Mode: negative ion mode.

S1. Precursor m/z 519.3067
strong (>30%): 519.3069 [precursor]
medium (5-30%): 501.2968 [C28H41N2O6- loss of H2O] 404.2796 [C24H38NO4- loss of C4H5NO3] 131.0461 [C4H7N2O3-] 96.0090 [C4H2NO2-]
weak (<5%): 386.2691 375.2761 327.2170 [C18H31O5- loss of C10H12N2O2] 191.0491 157.0621 [C6H9N2O3-] 114.0194 [C4H4NO3-] 101.0242 [C4H5O3-] 99.0455 [C5H7O2-] 59.0138 [C2H3O2-] 57.0345 [C3H5O-]
Call: C28H43N2O7-; most likely C28H44N2O7 as [M-H]-. No structure assigned. Likely class: Steroids and steroid derivatives. Confidence 0.93. tR 249 s. CE 30.
Ranked candidates for C28H44N2O7 [M-H]-: 8% CC(CCC(=O)NC(CC(N)=O)C(=O)O)C1CCC2C3C(O)CC4CC(O)CCC4(C)C3CC(=O)C12C (in silico) | 7% CC(CCC(=O)NC(CC(N)=O)C(=O)O)C1CCC2C3C(=O)C(O)C4CC(O)CCC4(C)C3CCC12C (in silico) | 85% other

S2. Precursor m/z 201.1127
strong (>30%): 201.1127 [precursor] 183.1022 [C10H15O3- loss of H2O] 139.1125 [C9H15O- loss of CH2O3]
weak (<5%): 164.8360 79.9574
Call: Ion formula C10H17O4-; adduct and structure open. Likely class: Fatty Acyls. Possibly formed in the source. Confidence 1.00. tR 252 s. CE 30.

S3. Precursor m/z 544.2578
strong (>30%): 464.3006 [C26H42NO6- loss of SO3]
medium (5-30%): 465.3060 297.1187 [C11H21O9-] 128.0356 [C5H6NO3-] 96.9599 [HO4S-] 80.9649 [HO3S-]
weak (<5%): 200.0672 61.9885
Call: C26H42NO9S-; most likely C26H43NO9S as [M-H]-. No structure assigned. Likely class: Steroids and steroid derivatives. Confidence 0.98. tR 252 s. CE 30.

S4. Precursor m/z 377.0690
strong (>30%): 377.0686 [precursor] 297.1124 [C18H17O4- loss of SO3]
Call: C18H17O7S-; most likely C18H18O7S as [M-H]-. No structure assigned. Confidence 0.96. tR 253 s. CE 30.

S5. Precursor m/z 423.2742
strong (>30%): 423.2731 [precursor]
medium (5-30%): 59.0137 [C2H3O2-]
weak (<5%): 405.2627 [C24H37O5- loss of H2O] 363.2530 [C22H35O4- loss of C2H4O2]
Call: Ion formula C24H39O6-; adduct and structure open. Likely class: Steroids and steroid derivatives. Confidence 1.00. tR 253 s. CE 30.

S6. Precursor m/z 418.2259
strong (>30%): 418.2260 [precursor] 79.9572 63.9623
medium (5-30%): 400.2156 [C20H34NO5S- loss of H2O] 290.1425 [C13H24NO4S- loss of C7H12O2] 80.9650 [HO3S-]
weak (<5%): 352.2481 336.2549 331.2147 306.1378 226.1806 [C13H24NO2- loss of C7H12O4S] 175.0798 64.9701 [HO2S-]
Call: C20H36NO6S-; most likely C20H37NO6S as [M-H]-. No structure assigned. Confidence 0.86. tR 254 s. CE 30.

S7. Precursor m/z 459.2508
strong (>30%): 423.2741 [C24H39O6- loss of HCl]
medium (5-30%): 363.2535 [C22H35O4- loss of C2H5ClO2] 128.0351 59.0137 [C2H3O2-]
Call: Ion formula C24H40ClO6-; adduct and structure open. This ion alone may not settle the call. Confidence 0.97. tR 255 s. CE 30.

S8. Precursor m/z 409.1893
strong (>30%): 409.1887 [precursor]
medium (5-30%): 329.2325 [C18H33O5- loss of SO3] 327.2168 [C18H31O5- loss of H2O3S] 96.9599 [HO4S-]
weak (<5%): 391.1779 [C18H31O7S- loss of H2O] 309.2032 307.1911 [C18H27O4- loss of H6O4S] 227.1287 209.1179 [C12H17O3-] 171.1025 [C9H15O3-] 155.1075 [C9H15O2-] 152.9956 82.9608 80.9651 [HO3S-]
Call: C18H33O8S-; most likely C18H34O8S as [M-H]-. No structure assigned. Likely class: Fatty Acyls. Confidence 0.99. tR 259 s. CE 30.

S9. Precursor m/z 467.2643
strong (>30%): 421.2583 [C24H37O6- loss of CH2O2]
medium (5-30%): 403.2481 [C24H35O5- loss of CH2O2 + H2O]
weak (<5%): 422.2617
Call: Ion formula C25H39O8-; adduct and structure open. Likely class: Steroids and steroid derivatives. Confidence 1.00. tR 259 s. CE 30.

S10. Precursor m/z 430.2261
strong (>30%): 120.0123 [C3H6NO2S-]
medium (5-30%): 343.1942 [C18H31O4S- loss of C3H5NO2] 309.2058 [C18H29O4- loss of C3H7NO2S] 291.1958 [C18H27O3- loss of C3H9NO3S] 209.1180 [C12H17O3-]
weak (<5%): 325.1845 [C18H29O3S- loss of C3H7NO3]
Call: Tentative composition C21H36NO6S-. Confidence 0.70. tR 259 s. CE 30.

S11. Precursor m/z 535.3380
strong (>30%): 535.3392 [precursor]
medium (5-30%): 127.0511 [C5H7N2O2-]
weak (<5%): 517.3285 [C29H45N2O6- loss of H2O] 473.3351 331.2484 [C18H35O5-] 145.0616 [C5H9N2O3-]
Call: Gln-CA, CC(CCC(=O)NC(CCC(N)=O)C(=O)O)C1CCC2C3C(O)CC4CC(O)CCC4(C)C3CC(O)C12C or a close isomer (C29H48N2O7, [M-H]-). Likely class: Steroids and steroid derivatives. Confidence 1.00. tR 260 s. CE 30.

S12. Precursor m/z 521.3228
strong (>30%): 521.3214 [precursor]
medium (5-30%): 503.3125 [C28H43N2O6- loss of H2O] 406.2953 [C24H40NO4- loss of C4H5NO3] 96.0090 [C4H2NO2-]
weak (<5%): 503.1775 477.3214 475.1781 459.3086 377.2912 [C20H41O6- loss of C8H4N2O] 352.0732 250.2217 175.0238 [C6H7O6-] 141.8672 131.0461 [C4H7N2O3-] 116.9285 114.0195 [C4H4NO3-] 99.0452 [C5H7O2-] 87.0088 [C3H3O3-] 80.9653 59.0139 [C2H3O2-] 57.9257 57.9218
Call: Ion formula C28H45N2O7-; adduct and structure open. Likely class: Steroids and steroid derivatives. Confidence 0.97. tR 260 s. CE 30.

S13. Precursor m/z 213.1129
strong (>30%): 173.9973 169.1231 [C10H17O2- loss of CO2]
medium (5-30%): 213.1128 [precursor] 151.1132 [C10H15O- loss of CH2O3] 79.9574
weak (<5%): 177.9030
Call: C11H17O4-; most likely C11H18O4 as [M-H]-. No structure assigned. Confidence 0.99. tR 260 s. CE 30.

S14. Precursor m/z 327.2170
strong (>30%): 327.2168 [precursor]
medium (5-30%): 291.1960 [C18H27O3- loss of 2 H2O] 229.1442 [C12H21O4- loss of C6H10O] 211.1336 [C12H19O3- loss of C6H12O2] 171.1024 [C9H15O3- loss of C9H16O2] 85.0294 [C4H5O2-]
weak (<5%): 309.2063 [C18H29O4- loss of H2O] 247.2068 [C17H27O- loss of CH4O4] 239.1644 239.1286 [C13H19O4- loss of C5H12O] 221.1536 221.1180 209.1169 [C12H17O3- loss of C6H14O2] 201.1125 197.1179 [C11H17O3- loss of C7H14O2] 193.1233 [C12H17O2- loss of C6H14O3] 185.1176 [C10H17O3- loss of C8H14O2] 183.1388 [C11H19O2- loss of C7H12O3] 155.1078 [C9H15O2- loss of C9H16O3] 137.0968 97.0657 [C6H9O-] 80.9651
Call: [M-H]- of FA 18:2;O3, C18H32O5; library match, given at the level the spectrum supports. Belongs to fatty acid. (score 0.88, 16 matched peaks). tR 261 s. CE 30.

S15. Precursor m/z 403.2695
strong (>30%): 403.2689 [precursor]
medium (5-30%): 385.2589 [C21H37O6- loss of H2O] 329.2328 [C18H33O5- loss of C3H6O2] 311.2219 [C18H31O4- loss of C3H8O3] 303.1807 [C15H27O6- loss of C6H12O] 229.1441 [C12H21O4- loss of C9H18O3] 211.1335 [C12H19O3- loss of C9H20O4] 171.1024 [C9H15O3-]
weak (<5%): 313.2392 293.2116 [C18H29O3- loss of C3H10O4] 285.1709 [C15H25O5- loss of C6H14O2] 222.0432 157.1232 [C9H17O2-] 139.1128 [C9H15O-] 91.0402 [C3H7O3-] 80.9654 79.9574
Call: Ion formula C21H39O7-; adduct and structure open. Likely class: Fatty Acyls. Confidence 1.00. tR 261 s. CE 30.

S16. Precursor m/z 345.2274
strong (>30%): 345.2264 [precursor]
medium (5-30%): 327.2168 [C18H31O5- loss of H2O]
weak (<5%): 309.2063 [C18H29O4- loss of 2 H2O] 265.2164 [C17H29O2- loss of CH4O4] 265.1441 [C15H21O4- loss of C3H12O2] 247.2060
Call: C18H33O6-; most likely C18H34O6 as [M-H]-. No structure assigned. Likely class: Fatty Acyls. Confidence 0.99. tR 262 s. CE 30.
Ranked candidates for C18H34O6 [M-H]-: 23% Phloionic acid, O=C(O)CCCCCCCC(O)C(O)CCCCCCCC(=O)O | 5% O=C(O)CCCCCCCCC(O)C(O)CCCCCCC(=O)O (in silico) | 4% 13-(2,3-dihydroxycyclopentyl)-6,7-dihydroxytridecanoic acid, O=C(O)CCCCC(O)C(O)CCCCCCC1CCC(O)C1O | 3% O=C(O)CCCCCCCCCC(O)C(O)CCCCCC(=O)O (in silico) | 65% other

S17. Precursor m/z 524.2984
strong (>30%): 437.2662 [C21H42O7P- loss of C3H5NO2] 152.9955 [C3H6O5P-]
medium (5-30%): 78.9590 [O3P-]
weak (<5%): 171.0057 [C3H8O6P-]
Call: Ion formula C24H47NO9P-; adduct and structure open. Likely class: Glycerophospholipids. Confidence 1.00. tR 262 s. CE 30.

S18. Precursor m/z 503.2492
strong (>30%): 111.0086 [C5H3O3-]
medium (5-30%): 173.0089 [C6H5O6-] 87.0087 [C3H3O3-]
weak (<5%): 329.2323
Call: Precursor ion composition C24H39O11-; no structure assigned. tR 263 s. CE 30.

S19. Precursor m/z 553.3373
strong (>30%): 553.3370 [precursor]
medium (5-30%): 391.2842 [C24H39O4- loss of C6H10O5]
weak (<5%): 392.2872 113.0244 101.0242 [C4H5O3-] 71.0139
Call: Ion formula C30H49O9-; adduct and structure open. Confidence 1.00. tR 263 s. CE 30.

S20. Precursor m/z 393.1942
strong (>30%): 393.1937 [precursor] 311.2220 [C18H31O4- loss of H2O3S]
medium (5-30%): 80.9650 [HO3S-] 79.9572
weak (<5%): 329.2325 [C18H33O5- loss of O2S] 293.2121 [C18H29O3- loss of H4O4S] 263.0951 [C11H19O5S- loss of C7H14O2]
Call: Ion formula C18H33O7S-; adduct and structure open. Confidence 0.96. tR 263 s. CE 30.

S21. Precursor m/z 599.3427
strong (>30%): 553.3371 [C30H49O9- loss of CH2O2]
medium (5-30%): 554.3426 391.2851 [C24H39O4-]
Call: Ion formula C31H51O11-; adduct and structure open. Confidence 1.00. tR 264 s. CE 30.

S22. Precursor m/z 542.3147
strong (>30%): 496.3093 [C27H46NO5S- loss of CH2O2] 406.2950 [C24H40NO4- loss of C4H8O3S]
medium (5-30%): 407.2981 117.9284 116.9283 96.9600 [HO4S-]
weak (<5%): 506.1960 432.3114 61.9883
Call: Ion formula C28H48NO7S-; adduct and structure open. Likely class: Steroids and steroid derivatives. Confidence 0.95. tR 264 s. CE 30.

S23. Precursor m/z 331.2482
strong (>30%): 331.2477 [precursor]
weak (<5%): 329.2328 313.2380 [C18H33O4- loss of H2O]
Call: C18H35O5-; most likely C18H36O5 as [M-H]-. No structure assigned. Likely class: Fatty Acyls. Confidence 1.00. tR 265 s. CE 30.
Ranked candidates for C18H36O5 [M-H]-: 14% Isophloionolic acid, O=C(O)CCCCCCCC(O)C(O)CCCCCCCCO | 3% O=C(O)CCCCCCCCC(O)C(O)CCCCCCCO (in silico) | 83% other

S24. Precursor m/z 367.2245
strong (>30%): 331.2480 [C18H35O5- loss of HCl]
weak (<5%): 287.0912
Call: C18H36ClO5-; most likely C18H36O5 as [M+Cl]-. No structure assigned. Likely class: Fatty Acyls. This ion alone may not settle the call. Confidence 0.93. tR 267 s. CE 30.

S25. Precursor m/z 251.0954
strong (>30%): 251.0953 [precursor] 120.9599 [C2HO4S- loss of C8H18O]
medium (5-30%): 79.9572
weak (<5%): 207.1022 163.1131
Call: C10H19O5S-; most likely C10H20O5S as [M-H]-. No structure assigned. Likely class: Organic sulfonic acids and derivatives. Confidence 0.99. tR 269 s. CE 30.
Ranked candidates for C10H20O5S [M-H]-: 47% 2-octoxy-2-oxoethanesulfonic acid, CCCCCCCCOC(=O)CS(=O)(=O)O | 6% 2-(6-methylheptoxy)-2-oxoethanesulfonic acid, CC(C)CCCCCOC(=O)CS(=O)(=O)O | 5% CCCCC(CC)COC(=O)CS(=O)(=O)O (in silico) | 42% other

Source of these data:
Species: Mus musculus
Instrument: Thermo Orbitrap Exploris 120
Time: 8 weeks
Extract: 80% methanol-water
Treatment: sodium fluoride (gavage)
Strain: C57BL/6J
Material: ileal contents
Dose: 24 mg/kg
Data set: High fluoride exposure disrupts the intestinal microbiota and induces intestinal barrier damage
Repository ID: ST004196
